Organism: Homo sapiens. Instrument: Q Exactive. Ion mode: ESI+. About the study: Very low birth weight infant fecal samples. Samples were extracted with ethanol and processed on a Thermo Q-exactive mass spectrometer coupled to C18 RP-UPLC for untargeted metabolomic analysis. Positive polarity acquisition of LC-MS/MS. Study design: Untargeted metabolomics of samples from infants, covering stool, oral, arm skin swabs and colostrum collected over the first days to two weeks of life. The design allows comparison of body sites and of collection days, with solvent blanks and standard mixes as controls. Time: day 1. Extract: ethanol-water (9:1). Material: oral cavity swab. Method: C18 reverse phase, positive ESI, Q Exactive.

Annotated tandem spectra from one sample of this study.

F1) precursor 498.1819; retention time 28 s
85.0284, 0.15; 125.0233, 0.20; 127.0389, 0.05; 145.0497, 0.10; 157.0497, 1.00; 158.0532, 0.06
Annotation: Likely formula C19H28O14 ([M+NH4]+, ion C19H32NO14+). (p = 0.99).
Structure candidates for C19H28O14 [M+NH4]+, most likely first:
  0.09 COc1cc(OC2OC(COC3OC(CO)C(O)C(O)C3O)C(O)C(O)C2O)cc(O)c1O (in silico)
  0.04 COc1c(O)cc(OC2OC(COC3OC(CO)C(O)C(O)C3O)C(O)C(O)C2O)cc1O (in silico)
  0.87 not listed

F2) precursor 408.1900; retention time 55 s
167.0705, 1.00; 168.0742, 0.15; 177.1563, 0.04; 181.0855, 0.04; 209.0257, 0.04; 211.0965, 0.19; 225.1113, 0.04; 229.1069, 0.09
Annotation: Likely formula C17H26O10 ([M+NH4]+, ion C17H30NO10+). (p = 0.94).
Structure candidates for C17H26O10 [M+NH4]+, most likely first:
  0.18 COc1cc(CC(O)CO)cc(OC)c1OC1OC(CO)C(O)C(O)C1O
  0.07 Todatriol glucoside, COc1cc(CC(O)COC2OC(CO)C(O)C(O)C2O)cc(O)c1OC
  0.04 COc1cc(CC(O)COC2OC(CO)C(O)C(O)C2O)cc(OC)c1O
  0.03 COc1cc(CC(CO)OC2OC(CO)C(O)C(O)C2O)cc(OC)c1O (in silico)
  0.68 not listed

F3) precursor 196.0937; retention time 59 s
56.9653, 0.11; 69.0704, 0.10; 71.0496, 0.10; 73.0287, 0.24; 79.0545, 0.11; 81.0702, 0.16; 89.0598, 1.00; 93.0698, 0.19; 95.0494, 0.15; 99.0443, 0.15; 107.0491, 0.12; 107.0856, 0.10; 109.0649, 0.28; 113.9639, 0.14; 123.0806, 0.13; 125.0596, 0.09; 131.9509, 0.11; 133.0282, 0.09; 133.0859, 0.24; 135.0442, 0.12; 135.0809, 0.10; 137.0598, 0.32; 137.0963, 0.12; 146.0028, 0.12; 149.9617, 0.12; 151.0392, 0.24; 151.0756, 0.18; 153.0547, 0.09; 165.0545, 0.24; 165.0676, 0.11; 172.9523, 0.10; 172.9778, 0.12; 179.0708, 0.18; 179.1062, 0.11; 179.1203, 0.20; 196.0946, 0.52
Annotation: Ion formula C8H15NNaO3+; adduct and structure open. This ion alone may not settle the call. (p = 0.91)

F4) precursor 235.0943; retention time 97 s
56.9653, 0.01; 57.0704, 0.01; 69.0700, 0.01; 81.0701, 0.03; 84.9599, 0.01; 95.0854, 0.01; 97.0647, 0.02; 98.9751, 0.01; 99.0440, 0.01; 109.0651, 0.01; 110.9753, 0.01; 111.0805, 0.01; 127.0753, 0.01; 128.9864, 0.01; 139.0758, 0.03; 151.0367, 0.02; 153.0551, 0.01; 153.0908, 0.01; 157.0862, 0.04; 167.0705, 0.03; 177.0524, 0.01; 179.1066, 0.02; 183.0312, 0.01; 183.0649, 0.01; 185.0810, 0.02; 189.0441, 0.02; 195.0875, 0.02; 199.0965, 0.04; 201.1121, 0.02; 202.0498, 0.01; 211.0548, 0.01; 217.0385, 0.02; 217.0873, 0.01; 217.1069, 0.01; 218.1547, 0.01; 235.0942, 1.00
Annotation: Likely formula C11H16O4 ([M+Na]+, ion C11H16NaO4+). (p = 0.92)

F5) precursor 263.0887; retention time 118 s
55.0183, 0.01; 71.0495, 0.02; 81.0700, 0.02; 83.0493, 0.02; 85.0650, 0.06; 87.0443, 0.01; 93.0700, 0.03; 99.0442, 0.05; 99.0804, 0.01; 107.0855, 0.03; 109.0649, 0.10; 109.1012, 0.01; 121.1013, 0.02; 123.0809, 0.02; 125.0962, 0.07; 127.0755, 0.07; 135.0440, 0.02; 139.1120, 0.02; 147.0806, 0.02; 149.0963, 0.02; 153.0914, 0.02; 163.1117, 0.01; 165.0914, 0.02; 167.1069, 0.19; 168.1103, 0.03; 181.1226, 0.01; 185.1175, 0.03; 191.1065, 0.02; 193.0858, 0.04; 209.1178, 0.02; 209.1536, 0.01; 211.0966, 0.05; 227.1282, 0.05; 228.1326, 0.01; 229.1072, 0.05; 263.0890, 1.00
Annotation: Likely formula C12H16O5 ([M+Na]+, ion C12H16NaO5+). This ion alone may not settle the call. (p = 0.93)

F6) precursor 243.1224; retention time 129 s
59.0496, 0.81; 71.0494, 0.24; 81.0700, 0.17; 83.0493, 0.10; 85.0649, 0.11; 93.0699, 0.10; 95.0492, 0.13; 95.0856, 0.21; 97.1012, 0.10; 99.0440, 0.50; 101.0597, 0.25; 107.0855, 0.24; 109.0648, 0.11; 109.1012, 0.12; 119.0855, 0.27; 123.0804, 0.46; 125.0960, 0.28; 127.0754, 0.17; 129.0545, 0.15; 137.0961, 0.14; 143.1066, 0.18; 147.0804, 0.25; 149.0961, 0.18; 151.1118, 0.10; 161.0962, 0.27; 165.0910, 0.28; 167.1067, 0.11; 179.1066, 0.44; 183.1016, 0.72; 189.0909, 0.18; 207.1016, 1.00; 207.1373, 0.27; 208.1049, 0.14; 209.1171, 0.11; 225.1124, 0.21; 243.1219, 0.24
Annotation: Ion formula C12H19O5+; adduct and structure open. (p = 1.00)

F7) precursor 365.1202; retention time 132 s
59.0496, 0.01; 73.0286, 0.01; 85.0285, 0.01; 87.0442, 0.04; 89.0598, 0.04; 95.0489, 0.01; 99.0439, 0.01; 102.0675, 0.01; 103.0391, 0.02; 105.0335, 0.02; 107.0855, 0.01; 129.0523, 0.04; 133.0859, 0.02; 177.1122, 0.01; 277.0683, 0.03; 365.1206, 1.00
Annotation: Likely formula C16H22O8 ([M+Na]+, ion C16H22NaO8+). Likely class: Benzene and substituted derivatives. (p = 0.93)

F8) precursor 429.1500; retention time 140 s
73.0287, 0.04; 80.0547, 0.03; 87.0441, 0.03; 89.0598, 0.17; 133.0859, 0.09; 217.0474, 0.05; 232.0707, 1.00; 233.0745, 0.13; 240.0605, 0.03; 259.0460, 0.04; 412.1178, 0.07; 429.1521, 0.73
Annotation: Likely formula C21H26O8 ([M+Na]+, ion C21H26NaO8+). (p = 0.92).
Structure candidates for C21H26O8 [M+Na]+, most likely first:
  0.45 COc1cc(C(O)C(CO)Oc2c(OC)cc(C=CCO)cc2OC)ccc1O
  0.03 COc1cc(C(O)C(C)Oc2c(OC)cc(C=CCO)cc2OC)cc(O)c1O (in silico)
  0.52 not listed

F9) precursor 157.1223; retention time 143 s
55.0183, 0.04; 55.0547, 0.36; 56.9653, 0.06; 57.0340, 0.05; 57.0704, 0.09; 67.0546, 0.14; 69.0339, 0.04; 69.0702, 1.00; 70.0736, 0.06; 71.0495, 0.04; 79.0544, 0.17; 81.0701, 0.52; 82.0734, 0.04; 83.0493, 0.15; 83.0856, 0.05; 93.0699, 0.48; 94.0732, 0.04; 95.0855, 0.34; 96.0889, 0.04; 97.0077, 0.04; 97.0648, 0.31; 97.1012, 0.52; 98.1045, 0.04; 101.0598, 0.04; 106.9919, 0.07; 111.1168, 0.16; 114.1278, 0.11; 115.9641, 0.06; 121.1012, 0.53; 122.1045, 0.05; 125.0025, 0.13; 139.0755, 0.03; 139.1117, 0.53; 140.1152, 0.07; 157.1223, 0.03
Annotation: Likely formula C9H16O2 ([M+H]+, ion C9H17O2+). (p = 0.97).
Structure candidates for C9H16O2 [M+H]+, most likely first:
  0.14 Delta-nonalactone, CCCCC1CCCC(=O)O1
  0.05 -Nonanolactone, CCCCCC1CCC(=O)O1
  0.04 3-Methyl-4-octanolide, CCCCC1OC(=O)CC1C
  0.77 not listed

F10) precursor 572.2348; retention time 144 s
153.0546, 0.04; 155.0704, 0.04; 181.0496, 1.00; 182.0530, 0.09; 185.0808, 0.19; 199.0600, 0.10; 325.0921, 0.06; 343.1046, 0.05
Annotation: Likely formula C26H34O13 ([M+NH4]+, ion C26H38NO13+). Likely class: Tannins. (p = 0.98).
Structure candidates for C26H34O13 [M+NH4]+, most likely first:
  0.08 COc1cc(C(=O)OCC2OC(Oc3c(OC)cc(CCCO)cc3OC)C(O)C(O)C2O)cc(OC)c1O (in silico)
  0.03 COc1cc(C(=O)OCC2OC(Oc3c(OC)cc(CC(C)O)cc3OC)C(O)C(O)C2O)cc(OC)c1O (in silico)
  0.89 not listed

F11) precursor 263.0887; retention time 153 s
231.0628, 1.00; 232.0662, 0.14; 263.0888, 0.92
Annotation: Likely formula C12H16O5 ([M+Na]+, ion C12H16NaO5+). (p = 0.97)

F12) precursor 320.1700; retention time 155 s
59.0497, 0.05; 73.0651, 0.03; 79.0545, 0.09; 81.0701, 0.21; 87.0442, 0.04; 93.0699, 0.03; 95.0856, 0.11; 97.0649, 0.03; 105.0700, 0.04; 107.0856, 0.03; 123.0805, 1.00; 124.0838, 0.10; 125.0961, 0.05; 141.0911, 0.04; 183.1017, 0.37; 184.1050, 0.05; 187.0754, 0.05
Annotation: Likely formula C14H22O7 ([M+NH4]+, ion C14H26NO7+). (p = 0.99).
Structure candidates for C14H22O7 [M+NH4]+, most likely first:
  0.10 (3,4-diacetyloxy-5,6-dimethyloxan-2-yl)methyl acetate, CC(=O)OCC1OC(C)C(C)C(OC(C)=O)C1OC(C)=O
  0.03 CC(=O)OCC1OC(C)C(OC(C)=O)C(OC(C)=O)C1C
  0.87 not listed

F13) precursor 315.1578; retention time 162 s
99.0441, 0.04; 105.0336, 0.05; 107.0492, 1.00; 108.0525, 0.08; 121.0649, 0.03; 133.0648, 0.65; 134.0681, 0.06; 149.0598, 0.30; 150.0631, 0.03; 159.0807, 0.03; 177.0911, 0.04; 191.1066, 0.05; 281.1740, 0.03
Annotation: C19H22O4, [M+H]+: Platyphyllonol or an isomer (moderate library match). O=C(CCc1ccc(O)cc1)CC(O)CCc1ccc(O)cc1

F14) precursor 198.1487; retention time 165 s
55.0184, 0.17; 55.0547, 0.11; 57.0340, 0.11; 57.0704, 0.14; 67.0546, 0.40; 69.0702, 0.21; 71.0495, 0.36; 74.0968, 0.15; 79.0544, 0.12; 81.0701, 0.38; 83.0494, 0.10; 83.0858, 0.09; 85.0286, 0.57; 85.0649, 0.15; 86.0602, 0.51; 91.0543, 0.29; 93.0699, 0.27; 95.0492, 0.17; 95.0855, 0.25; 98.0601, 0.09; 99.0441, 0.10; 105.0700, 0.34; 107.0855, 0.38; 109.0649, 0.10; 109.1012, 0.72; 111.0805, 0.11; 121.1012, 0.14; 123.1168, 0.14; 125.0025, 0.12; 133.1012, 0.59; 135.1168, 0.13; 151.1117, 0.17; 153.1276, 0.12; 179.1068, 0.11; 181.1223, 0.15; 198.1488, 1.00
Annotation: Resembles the [M+H-H2O]+ spectrum of 3-hydroxy-4-decenoic acid (CCCCCC=CC(O)CC(=O)O, m/z 169.1223); the precursor differs by +CH3N. That gives C11H20NO2+. Treat the relationship as a lead only.

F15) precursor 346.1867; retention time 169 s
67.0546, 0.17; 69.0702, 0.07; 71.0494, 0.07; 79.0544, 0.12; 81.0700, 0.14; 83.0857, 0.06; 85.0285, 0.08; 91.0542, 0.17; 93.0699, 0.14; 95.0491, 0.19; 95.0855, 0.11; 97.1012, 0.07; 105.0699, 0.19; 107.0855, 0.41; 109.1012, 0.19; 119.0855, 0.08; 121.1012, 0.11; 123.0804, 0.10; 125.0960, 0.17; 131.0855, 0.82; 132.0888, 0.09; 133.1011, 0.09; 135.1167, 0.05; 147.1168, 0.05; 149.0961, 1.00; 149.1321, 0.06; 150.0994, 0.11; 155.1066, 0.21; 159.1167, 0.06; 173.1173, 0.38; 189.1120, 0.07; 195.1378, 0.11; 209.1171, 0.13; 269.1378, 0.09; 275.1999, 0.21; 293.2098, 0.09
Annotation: Likely formula C16H24O7 ([M+NH4]+, ion C16H28NO7+). (p = 0.99)

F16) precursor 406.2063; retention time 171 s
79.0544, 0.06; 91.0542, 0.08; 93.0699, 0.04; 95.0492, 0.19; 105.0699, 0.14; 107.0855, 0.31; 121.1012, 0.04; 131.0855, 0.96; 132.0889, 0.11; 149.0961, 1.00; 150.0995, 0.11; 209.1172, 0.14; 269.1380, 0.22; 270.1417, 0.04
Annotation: Likely formula C18H28O9 ([M+NH4]+, ion C18H32NO9+). (p = 0.99)

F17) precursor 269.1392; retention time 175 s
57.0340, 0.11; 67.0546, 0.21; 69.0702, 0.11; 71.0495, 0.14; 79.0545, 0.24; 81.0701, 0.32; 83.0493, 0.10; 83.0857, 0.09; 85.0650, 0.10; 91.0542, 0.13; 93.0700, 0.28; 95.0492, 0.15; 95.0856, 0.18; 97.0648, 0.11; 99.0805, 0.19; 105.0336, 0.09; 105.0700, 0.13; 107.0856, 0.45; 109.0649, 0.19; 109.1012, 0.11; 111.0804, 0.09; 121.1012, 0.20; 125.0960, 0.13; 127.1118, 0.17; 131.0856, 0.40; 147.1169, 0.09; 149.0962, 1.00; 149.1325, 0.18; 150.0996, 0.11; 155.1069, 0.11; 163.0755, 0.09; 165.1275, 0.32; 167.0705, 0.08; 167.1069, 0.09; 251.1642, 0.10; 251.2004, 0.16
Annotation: Likely formula C14H20O5 ([M+H]+, ion C14H21O5+). (p = 0.93)

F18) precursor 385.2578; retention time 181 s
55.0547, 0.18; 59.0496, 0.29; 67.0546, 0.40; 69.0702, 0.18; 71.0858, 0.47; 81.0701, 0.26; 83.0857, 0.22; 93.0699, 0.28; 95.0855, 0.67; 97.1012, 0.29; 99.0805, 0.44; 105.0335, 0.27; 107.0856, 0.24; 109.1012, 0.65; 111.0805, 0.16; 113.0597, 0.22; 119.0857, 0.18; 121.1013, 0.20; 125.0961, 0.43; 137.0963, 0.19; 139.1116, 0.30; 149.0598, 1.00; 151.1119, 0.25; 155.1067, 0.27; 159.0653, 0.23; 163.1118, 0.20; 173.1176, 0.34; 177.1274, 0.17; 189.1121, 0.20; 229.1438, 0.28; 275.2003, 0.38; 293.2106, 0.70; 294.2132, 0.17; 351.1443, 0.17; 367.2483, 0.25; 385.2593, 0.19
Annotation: Tentative composition C21H37O6+. (p = 0.56)
